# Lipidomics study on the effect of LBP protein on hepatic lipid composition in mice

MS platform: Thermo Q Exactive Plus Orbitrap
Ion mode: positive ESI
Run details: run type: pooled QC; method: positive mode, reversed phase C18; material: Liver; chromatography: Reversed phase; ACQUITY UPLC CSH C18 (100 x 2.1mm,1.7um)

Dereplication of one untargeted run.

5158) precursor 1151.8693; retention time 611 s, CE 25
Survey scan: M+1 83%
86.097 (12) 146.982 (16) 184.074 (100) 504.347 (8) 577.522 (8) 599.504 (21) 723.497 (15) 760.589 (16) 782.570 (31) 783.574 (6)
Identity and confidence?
Unassigned.

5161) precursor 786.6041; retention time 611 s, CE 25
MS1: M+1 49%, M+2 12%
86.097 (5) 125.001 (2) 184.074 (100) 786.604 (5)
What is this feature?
Composition C44H85NO8P+; not identified further. Class: Glycerophospholipids.
Peak assignments: 786.604 = C44H85NO8P+ (precursor); 184.074 = C5H15NO4P+; 86.097 = C5H12N+

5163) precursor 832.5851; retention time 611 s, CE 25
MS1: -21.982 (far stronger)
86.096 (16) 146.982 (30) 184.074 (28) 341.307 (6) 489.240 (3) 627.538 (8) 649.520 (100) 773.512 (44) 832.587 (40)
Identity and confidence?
Ion C46H84NNaO8P+, likely [M+Na]+ of C46H84NO8P; structure open. Class: Glycerophospholipids.
Peak assignments: 832.587 = C46H84NNaO8P+ (precursor); 773.512 = C43H75NaO8P+ (C3H9N lost); 341.307 = C21H41O3+; 146.982 = C2H5NaO4P+; 86.096 = C5H12N+

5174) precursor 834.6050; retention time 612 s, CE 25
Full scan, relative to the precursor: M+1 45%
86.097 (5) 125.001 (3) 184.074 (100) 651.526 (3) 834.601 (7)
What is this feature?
Level 3: PC 40:6 | C48H84NO8P | [M+H]+. Sum composition; the individual chains are not resolved.
Peak assignments: 834.601 = C48H85NO8P+ (precursor); 184.074 = C5H15NO4P+; 86.097 = C5H12N+

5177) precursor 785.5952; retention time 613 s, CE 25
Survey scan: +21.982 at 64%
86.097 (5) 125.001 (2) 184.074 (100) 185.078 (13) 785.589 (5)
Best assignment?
Not annotated.

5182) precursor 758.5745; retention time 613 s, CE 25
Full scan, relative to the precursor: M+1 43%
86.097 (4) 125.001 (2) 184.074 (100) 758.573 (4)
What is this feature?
[M+H]+ of PC 34:2, C42H80NO8P.
Peak assignments: 758.573 = C42H81NO8P+ (precursor); 184.074 = C5H15NO4P+; 86.097 = C5H12N+

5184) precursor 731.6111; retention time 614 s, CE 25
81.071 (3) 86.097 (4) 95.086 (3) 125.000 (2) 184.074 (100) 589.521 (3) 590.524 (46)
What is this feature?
Composition C41H84N2O6P+; not identified further. Class: Sphingolipids.
Peak assignments: 184.074 = C5H15NO4P+; 86.097 = C5H12N+

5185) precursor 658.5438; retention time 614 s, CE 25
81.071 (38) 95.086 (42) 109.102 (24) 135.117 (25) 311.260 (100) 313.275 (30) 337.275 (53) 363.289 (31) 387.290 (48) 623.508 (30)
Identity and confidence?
Fragments are those of a diacylglycerol. Mass fits DG 38:6, C41H68O5, as [M+NH4]+.
Peak assignments: 623.508 = C41H67O4+ (H2O + NH3 lost); 311.260 = C19H35O3+; 135.117 = C10H15+; 109.102 = C8H13+; 95.086 = C7H11+; 81.071 = C6H9+

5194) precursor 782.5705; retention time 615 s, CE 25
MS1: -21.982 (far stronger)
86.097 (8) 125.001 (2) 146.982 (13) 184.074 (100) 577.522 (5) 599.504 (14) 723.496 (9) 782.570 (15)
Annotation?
Composition C42H82NNaO8P+; not identified further. Class: Glycerophospholipids.
Peak assignments: 782.570 = C42H82NNaO8P+ (precursor); 599.504 = C37H68NaO4+ (C5H14NO4P lost); 146.982 = C2H5NaO4P+; 86.097 = C5H12N+

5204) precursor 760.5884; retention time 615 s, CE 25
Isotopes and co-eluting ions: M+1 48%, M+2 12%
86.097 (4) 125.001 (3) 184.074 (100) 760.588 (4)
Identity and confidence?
Ion C42H83NO8P+, likely [M+H]+ of C42H82NO8P; structure open. Class: Glycerophospholipids.
Peak assignments: 760.588 = C42H83NO8P+ (precursor); 184.074 = C5H15NO4P+; 86.097 = C5H12N+

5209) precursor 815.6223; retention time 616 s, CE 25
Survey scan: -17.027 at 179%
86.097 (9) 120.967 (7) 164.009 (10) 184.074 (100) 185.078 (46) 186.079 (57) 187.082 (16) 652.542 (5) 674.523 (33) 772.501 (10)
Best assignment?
Not annotated.

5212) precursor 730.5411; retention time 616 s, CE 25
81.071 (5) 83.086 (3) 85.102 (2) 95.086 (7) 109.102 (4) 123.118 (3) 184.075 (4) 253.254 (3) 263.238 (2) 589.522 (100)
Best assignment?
[M+H]+ of PE 35:2, C40H76NO8P (rule-based lipid annotation).
Peak assignments: 589.522 = C38H69O4+ (C2H8NO4P lost); 109.102 = C8H13+; 95.086 = C7H11+; 81.071 = C6H9+

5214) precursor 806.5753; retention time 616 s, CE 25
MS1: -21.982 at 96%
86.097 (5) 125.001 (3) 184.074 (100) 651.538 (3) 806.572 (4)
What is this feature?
[M+H]+ of PC 38:6, C46H80NO8P.
Peak assignments: 806.572 = C46H81NO8P+ (precursor); 184.074 = C5H15NO4P+; 86.097 = C5H12N+

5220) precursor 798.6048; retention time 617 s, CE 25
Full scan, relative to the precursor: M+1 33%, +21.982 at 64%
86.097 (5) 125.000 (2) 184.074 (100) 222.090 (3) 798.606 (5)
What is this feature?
Ion formula probably C45H85NO8P+.
Peak assignments: 798.606 = C45H85NO8P+ (precursor); 184.074 = C5H15NO4P+; 86.097 = C5H12N+

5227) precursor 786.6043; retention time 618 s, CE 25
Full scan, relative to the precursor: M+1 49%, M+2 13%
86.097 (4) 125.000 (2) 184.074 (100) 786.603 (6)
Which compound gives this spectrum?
Composition C44H85NO8P+; not identified further. Class: Glycerophospholipids.
Peak assignments: 786.603 = C44H85NO8P+ (precursor); 184.074 = C5H15NO4P+; 86.097 = C5H12N+

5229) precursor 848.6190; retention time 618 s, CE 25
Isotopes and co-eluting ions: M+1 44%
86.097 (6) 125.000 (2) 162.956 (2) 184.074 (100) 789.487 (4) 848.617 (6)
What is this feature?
Composition C49H87NO8P+; not identified further. Class: Glycerophospholipids.
Peak assignments: 848.617 = C49H87NO8P+ (precursor); 184.074 = C5H15NO4P+; 86.097 = C5H12N+

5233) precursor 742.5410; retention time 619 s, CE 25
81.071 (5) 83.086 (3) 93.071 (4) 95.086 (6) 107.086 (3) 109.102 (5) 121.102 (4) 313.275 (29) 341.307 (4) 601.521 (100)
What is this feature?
PE 36:3, C41H76NO8P, [M+H]+; phosphatidylethanolamine by its class-specific fragments. Only the total of carbons and double bonds is known.
Peak assignments: 109.102 = C8H13+; 95.086 = C7H11+; 81.071 = C6H9+

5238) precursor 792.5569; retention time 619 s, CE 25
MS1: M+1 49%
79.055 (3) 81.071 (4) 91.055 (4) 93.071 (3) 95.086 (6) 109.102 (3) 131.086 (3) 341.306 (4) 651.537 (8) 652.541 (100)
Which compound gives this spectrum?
Composition C45H79NO8P+; not identified further. Class: Glycerophospholipids.
Peak assignments: 95.086 = C7H11+

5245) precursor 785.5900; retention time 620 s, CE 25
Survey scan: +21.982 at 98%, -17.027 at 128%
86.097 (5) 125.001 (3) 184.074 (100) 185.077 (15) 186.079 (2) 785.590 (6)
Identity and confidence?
Unknown.

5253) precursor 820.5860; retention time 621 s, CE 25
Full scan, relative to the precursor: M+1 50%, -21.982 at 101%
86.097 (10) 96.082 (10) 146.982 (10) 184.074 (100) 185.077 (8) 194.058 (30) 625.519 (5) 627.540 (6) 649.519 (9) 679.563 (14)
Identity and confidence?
Composition C45H84NNaO8P+; not identified further. Class: Glycerophospholipids. This ion alone may not settle the call.
Peak assignments: 146.982 = C2H5NaO4P+; 96.082 = C6H10N+; 86.097 = C5H12N+

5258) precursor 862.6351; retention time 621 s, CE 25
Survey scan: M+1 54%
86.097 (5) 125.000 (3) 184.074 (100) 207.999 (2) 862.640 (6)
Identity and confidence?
Ion C50H89NO8P+, likely [M+H]+ of C50H88NO8P; structure open. Class: Glycerophospholipids.
Peak assignments: 862.640 = C50H89NO8P+ (precursor); 184.074 = C5H15NO4P+; 86.097 = C5H12N+

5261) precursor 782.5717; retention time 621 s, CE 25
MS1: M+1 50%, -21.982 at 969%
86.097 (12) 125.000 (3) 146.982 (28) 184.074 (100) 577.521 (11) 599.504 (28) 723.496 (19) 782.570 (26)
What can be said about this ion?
Composition C42H82NNaO8P+; not identified further. Class: Glycerophospholipids.
Peak assignments: 782.570 = C42H82NNaO8P+ (precursor); 599.504 = C37H68NaO4+ (C5H14NO4P lost); 577.521 = C35H70NaO4+; 146.982 = C2H5NaO4P+; 86.097 = C5H12N+

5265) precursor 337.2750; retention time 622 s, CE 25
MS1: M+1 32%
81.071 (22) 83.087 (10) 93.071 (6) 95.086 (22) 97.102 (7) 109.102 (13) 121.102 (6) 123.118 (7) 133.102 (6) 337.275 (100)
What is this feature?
Composition C21H37O3+; not identified further.
Peak assignments: 337.275 = C21H37O3+ (precursor); 133.102 = C10H13+; 123.118 = C9H15+; 109.102 = C8H13+; 97.102 = C7H13+; 95.086 = C7H11+; 93.071 = C7H9+; 83.087 = C6H11+; 81.071 = C6H9+

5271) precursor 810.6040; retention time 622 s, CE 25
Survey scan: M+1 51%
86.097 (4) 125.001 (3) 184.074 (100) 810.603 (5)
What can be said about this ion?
Ion C46H85NO8P+, likely [M+H]+ of C46H84NO8P; structure open. Class: Glycerophospholipids.
Peak assignments: 810.603 = C46H85NO8P+ (precursor); 184.074 = C5H15NO4P+; 86.097 = C5H12N+

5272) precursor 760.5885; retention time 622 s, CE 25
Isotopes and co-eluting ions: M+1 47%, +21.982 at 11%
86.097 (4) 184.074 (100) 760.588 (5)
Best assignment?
Ion C42H83NO8P+, likely [M+H]+ of C42H82NO8P; structure open. Class: Glycerophospholipids.
Peak assignments: 760.588 = C42H83NO8P+ (precursor); 184.074 = C5H15NO4P+

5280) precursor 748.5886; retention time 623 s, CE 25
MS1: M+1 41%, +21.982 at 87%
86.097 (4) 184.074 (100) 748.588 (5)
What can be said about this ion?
Ion C41H83NO8P+, likely [M+H]+ of C41H82NO8P; structure open. Class: Glycerophospholipids.
Peak assignments: 748.588 = C41H83NO8P+ (precursor); 184.074 = C5H15NO4P+

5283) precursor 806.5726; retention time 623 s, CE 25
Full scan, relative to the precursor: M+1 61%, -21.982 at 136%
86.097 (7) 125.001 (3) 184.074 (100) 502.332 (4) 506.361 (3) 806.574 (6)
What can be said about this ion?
[M+H]+ of PC 38:6, C46H80NO8P.
Peak assignments: 806.574 = C46H81NO8P+ (precursor); 184.074 = C5H15NO4P+; 86.097 = C5H12N+

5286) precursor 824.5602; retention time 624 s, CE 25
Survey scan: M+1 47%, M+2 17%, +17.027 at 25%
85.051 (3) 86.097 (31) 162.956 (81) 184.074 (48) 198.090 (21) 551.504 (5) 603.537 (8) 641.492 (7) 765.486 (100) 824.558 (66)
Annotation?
Not annotated.

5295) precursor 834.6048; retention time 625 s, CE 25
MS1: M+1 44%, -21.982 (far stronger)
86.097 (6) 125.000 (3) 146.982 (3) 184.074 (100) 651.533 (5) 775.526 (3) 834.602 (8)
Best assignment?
[M+H]+ of PC 40:6, C48H84NO8P.
Peak assignments: 834.602 = C48H85NO8P+ (precursor); 184.074 = C5H15NO4P+; 86.097 = C5H12N+

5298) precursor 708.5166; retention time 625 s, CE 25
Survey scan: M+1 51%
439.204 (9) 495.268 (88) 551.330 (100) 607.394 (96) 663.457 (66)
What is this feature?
No confident match or formula.
